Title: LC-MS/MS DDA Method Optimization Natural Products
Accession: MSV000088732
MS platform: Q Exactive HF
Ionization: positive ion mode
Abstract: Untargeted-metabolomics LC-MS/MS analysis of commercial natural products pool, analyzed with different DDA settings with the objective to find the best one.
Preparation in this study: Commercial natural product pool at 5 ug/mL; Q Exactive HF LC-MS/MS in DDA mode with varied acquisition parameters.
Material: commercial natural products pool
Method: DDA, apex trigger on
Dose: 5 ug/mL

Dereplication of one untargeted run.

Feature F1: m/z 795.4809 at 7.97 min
111.891 3
132.048 3
183.006 3
303.331 6
324.007 3
409.235 100 C24H34NaO4+
409.285 2
409.296 4
427.245 4 C24H36NaO5+
450.260 10 C23H39NaO7+•
481.670 3
Annotation?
The ion is C48H68NaO8+. Another ion of the same compound would help confirm this.

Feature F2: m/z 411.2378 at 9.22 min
67.055 33 C5H7+
83.050 25 C5H7O+
95.050 100 C6H7O+
95.086 38 C7H11+
113.096 33 C7H13O+
119.086 29 C9H11+
121.101 27 C9H13+
133.101 35 C10H13+
175.148 26 C13H19+
177.128 28 C12H17O+
191.143 63 C13H19O+
201.127 80 C14H17O+
219.138 41 C14H19O2+ (C8H16O5 lost)
259.169 69 C17H23O2+ (C5H12O5 lost)
Which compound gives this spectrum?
Likely formula C22H34O7 ([M+H]+, ion C22H35O7+). Likely class: Prenol lipids.
Possible structures for C22H34O7 [M+H]+ (probability): Forskolin, C=CC1(C)CC(=O)C2(O)C(C)(O1)C(OC(C)=O)C(O)C1C(C)(C)CCC(O)C12C: 0.15; C=CC1(C)CC(=O)C2(O)C(O1)C(OC(=O)CC)C(O)C1C(C)(C)CCC(O)C12C: 0.11; Isoforskolin, C=CC1(C)CC(=O)C2(O)C(C)(O1)C(O)C(OC(C)=O)C1C(C)(C)CCC(O)C12C: 0.10; C=CC1(C)CC(=O)C2(O)C3(C)C(O)CCC(C)(C)C3C(O)C(O)(C(C)=O)C2(C)O1: 0.08; C=CC1(C)CC(=O)C2(O)C(C)(CC(O)C3C(C)(C)CCC(O)(OC(C)=O)C32C)O1: 0.04; not listed: 0.52

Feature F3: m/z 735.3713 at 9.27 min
58.066 35 C3H8N+
68.050 8 C4H6N+
84.081 12 C5H10N+
93.070 14 C7H9+
121.065 77 C8H9O+
125.108 16 C7H13N2+
130.087 19 C6H12NO2+
153.102 77 C8H13N2O+
181.097 100 C9H13N2O2+
201.124 15 C9H17N2O3+
250.123 6 C17H16NO+
268.133 9 C17H18NO2+
273.045 6
316.376 6
What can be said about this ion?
The ion is C38H51N6O9+. Likely class: Peptidomimetics.
